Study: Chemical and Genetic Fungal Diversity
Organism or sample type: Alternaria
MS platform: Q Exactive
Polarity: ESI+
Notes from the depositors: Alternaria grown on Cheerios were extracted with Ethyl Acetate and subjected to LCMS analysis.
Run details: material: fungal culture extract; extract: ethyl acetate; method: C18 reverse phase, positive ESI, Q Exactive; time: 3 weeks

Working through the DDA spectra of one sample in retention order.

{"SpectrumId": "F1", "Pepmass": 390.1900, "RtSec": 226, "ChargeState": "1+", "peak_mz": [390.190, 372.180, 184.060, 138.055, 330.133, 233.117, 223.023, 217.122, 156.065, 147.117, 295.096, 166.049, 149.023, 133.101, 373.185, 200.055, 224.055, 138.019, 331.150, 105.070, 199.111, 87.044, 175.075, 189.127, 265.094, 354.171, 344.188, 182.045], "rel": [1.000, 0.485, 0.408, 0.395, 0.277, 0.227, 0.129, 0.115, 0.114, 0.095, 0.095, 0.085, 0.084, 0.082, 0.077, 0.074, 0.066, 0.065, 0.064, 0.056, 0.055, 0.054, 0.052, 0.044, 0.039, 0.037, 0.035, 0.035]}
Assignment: Likely formula C21H27NO6 ([M+H]+, ion C21H28NO6+).
Assigned peaks: 390.190 C21H28NO6+ precursor; 372.180 C21H26NO5+ loss of H2O; 354.171 C21H24NO4+ loss of 2 H2O; 330.133 C18H20NO5+ loss of C3H8O; 295.096 C18H15O4+ loss of C3H13NO2; 233.117 C14H17O3+; 224.055 C10H10NO5+; 223.023 C10H7O6+; 217.122 C14H17O2+; 200.055 C8H10NO5+; 199.111 C14H15O+; 189.127 C13H17O+; 184.060 C8H10NO4+; 182.045 C8H8NO4+; 175.075 C11H11O2+; 166.049 C8H8NO3+; 156.065 C7H10NO3+; 149.023 C8H5O3+; 138.055 C7H8NO2+; 138.019 C6H4NO3+; 105.070 C8H9+; 87.044 C4H7O2+

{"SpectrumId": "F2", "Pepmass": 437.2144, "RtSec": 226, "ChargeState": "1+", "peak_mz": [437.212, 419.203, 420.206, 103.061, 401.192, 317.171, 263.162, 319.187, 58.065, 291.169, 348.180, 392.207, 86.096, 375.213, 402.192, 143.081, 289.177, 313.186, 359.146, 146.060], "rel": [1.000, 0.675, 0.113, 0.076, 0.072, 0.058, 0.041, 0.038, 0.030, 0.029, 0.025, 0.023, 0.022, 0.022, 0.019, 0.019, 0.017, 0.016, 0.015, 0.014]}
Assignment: Likely formula C21H34O8 ([M+Na]+, ion C21H34NaO8+).
Assigned peaks: 437.212 C21H34NaO8+ precursor; 419.203 C21H32NaO7+ loss of H2O; 319.187 C17H28NaO4+; 317.171 C17H26NaO4+; 263.162 C14H24NaO3+

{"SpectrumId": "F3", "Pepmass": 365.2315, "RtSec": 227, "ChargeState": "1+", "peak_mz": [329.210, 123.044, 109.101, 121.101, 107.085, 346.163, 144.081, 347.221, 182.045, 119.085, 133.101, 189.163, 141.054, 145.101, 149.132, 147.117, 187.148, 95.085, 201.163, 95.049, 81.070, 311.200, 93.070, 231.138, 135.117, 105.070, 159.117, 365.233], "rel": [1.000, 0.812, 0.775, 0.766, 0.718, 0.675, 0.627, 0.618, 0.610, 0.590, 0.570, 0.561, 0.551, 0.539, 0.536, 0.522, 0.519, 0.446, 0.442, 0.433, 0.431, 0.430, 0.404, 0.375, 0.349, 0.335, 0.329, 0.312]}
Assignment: Composition C21H33O5+; not identified further.
Assigned peaks: 365.233 C21H33O5+ precursor; 347.221 C21H31O4+ loss of H2O; 329.210 C21H29O3+ loss of 2 H2O; 311.200 C21H27O2+ loss of 3 H2O; 231.138 C15H19O2+; 201.163 C15H21+; 189.163 C14H21+; 187.148 C14H19+; 159.117 C12H15+; 149.132 C11H17+; 145.101 C11H13+; 141.054 C7H9O3+; 135.117 C10H15+; 123.044 C7H7O2+; 119.085 C9H11+; 109.101 C8H13+; 107.085 C8H11+; 105.070 C8H9+; 95.085 C7H11+; 95.049 C6H7O+; 93.070 C7H9+; 81.070 C6H9+

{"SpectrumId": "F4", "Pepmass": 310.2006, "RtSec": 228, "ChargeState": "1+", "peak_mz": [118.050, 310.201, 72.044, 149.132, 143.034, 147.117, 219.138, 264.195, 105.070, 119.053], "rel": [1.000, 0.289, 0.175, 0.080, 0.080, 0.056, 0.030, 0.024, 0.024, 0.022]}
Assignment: Composition C17H28NO4+; not identified further.
Assigned peaks: 310.201 C17H28NO4+ precursor; 149.132 C11H17+; 143.034 C6H7O4+; 118.050 C4H8NO3+; 72.044 C3H6NO+

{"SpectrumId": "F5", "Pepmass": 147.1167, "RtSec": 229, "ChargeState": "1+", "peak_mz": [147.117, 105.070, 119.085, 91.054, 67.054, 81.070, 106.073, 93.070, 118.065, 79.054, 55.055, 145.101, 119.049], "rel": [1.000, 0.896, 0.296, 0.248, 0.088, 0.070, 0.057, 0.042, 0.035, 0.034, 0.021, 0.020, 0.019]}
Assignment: Composition C11H15+; not identified further. Co-elutes with F3, which gives this ion as a fragment: possibly formed in the source.
Assigned peaks: 119.085 C9H11+ loss of C2H4; 105.070 C8H9+ loss of C3H6; 93.070 C7H9+ loss of C4H6; 91.054 C7H7+ loss of C4H8; 81.070 C6H9+ loss of C5H6; 67.054 C5H7+ loss of C6H8

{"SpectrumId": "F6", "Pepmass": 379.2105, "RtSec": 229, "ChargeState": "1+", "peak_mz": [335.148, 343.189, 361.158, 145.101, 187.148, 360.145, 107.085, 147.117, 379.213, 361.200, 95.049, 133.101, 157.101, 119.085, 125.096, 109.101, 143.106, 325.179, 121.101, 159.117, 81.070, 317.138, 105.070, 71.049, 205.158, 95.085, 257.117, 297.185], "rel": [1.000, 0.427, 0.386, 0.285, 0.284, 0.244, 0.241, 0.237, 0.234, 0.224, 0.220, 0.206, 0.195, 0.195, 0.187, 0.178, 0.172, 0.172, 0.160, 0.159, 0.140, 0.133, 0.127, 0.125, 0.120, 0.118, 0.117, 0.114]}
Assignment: Composition C21H31O6+; not identified further.
Assigned peaks: 379.213 C21H31O6+ precursor; 361.200 C21H29O5+ loss of H2O; 343.189 C21H27O4+ loss of 2 H2O; 335.148 C18H23O6+ loss of C3H8; 325.179 C21H25O3+ loss of 3 H2O; 317.138 C18H21O5+ loss of C3H10O; 297.185 C20H25O2+ loss of CH6O4; 205.158 C14H21O+; 187.148 C14H19+; 159.117 C12H15+; 157.101 C12H13+; 145.101 C11H13+; 143.106 C8H15O2+; 125.096 C8H13O+; 119.085 C9H11+; 109.101 C8H13+; 107.085 C8H11+; 105.070 C8H9+; 95.085 C7H11+; 95.049 C6H7O+; 81.070 C6H9+; 71.049 C4H7O+

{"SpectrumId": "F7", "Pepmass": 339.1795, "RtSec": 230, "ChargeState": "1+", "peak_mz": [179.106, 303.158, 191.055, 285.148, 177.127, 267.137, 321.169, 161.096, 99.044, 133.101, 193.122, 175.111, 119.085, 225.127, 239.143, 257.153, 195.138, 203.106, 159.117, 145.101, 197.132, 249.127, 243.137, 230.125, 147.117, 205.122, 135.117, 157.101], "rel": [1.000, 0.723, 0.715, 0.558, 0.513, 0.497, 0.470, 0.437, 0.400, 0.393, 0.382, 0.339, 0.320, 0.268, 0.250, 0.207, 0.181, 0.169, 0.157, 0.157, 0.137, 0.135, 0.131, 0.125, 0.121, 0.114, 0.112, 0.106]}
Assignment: Composition C18H27O6+; not identified further.
Assigned peaks: 321.169 C18H25O5+ loss of H2O; 303.158 C18H23O4+ loss of 2 H2O; 285.148 C18H21O3+ loss of 3 H2O; 267.137 C18H19O2+ loss of H8O4; 257.153 C17H21O2+ loss of CH6O4; 249.127 C18H17O+ loss of H10O5; 243.137 C16H19O2+ loss of C2H8O4; 239.143 C17H19O+; 225.127 C16H17O+; 205.122 C13H17O2+; 203.106 C13H15O2+; 197.132 C15H17+; 195.138 C12H19O2+; 193.122 C12H17O2+; 191.055 C7H11O6+; 179.106 C11H15O2+; 177.127 C12H17O+; 175.111 C12H15O+; 161.096 C11H13O+; 159.117 C12H15+; 157.101 C12H13+; 145.101 C11H13+; 135.117 C10H15+; 119.085 C9H11+; 99.044 C5H7O2+

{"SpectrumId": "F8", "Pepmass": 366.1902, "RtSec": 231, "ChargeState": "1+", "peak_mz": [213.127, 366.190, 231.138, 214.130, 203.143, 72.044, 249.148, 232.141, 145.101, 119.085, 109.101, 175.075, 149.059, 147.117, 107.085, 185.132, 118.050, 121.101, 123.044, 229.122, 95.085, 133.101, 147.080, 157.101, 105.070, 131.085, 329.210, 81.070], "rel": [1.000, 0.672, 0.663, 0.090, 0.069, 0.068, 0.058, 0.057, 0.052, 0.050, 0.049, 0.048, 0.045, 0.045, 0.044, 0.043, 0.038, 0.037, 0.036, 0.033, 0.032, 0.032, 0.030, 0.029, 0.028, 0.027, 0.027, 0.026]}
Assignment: Likely formula C19H24O6 ([M+NH4]+, ion C19H28NO6+).
Possible structures for C19H24O6 [M+NH4]+ (probability): Cc1coc2c1C(OC(=O)C(C)C(=O)O)C1(C)C(=CCCC1C)C2O (in silico): 0.11; not listed: 0.89
Assigned peaks: 366.190 C19H28NO6+ precursor; 249.148 C15H21O3+; 231.138 C15H19O2+; 213.127 C15H17O+; 203.143 C14H19O+; 185.132 C14H17+; 175.075 C11H11O2+; 149.059 C9H9O2+; 145.101 C11H13+; 119.085 C9H11+; 109.101 C8H13+; 107.085 C8H11+
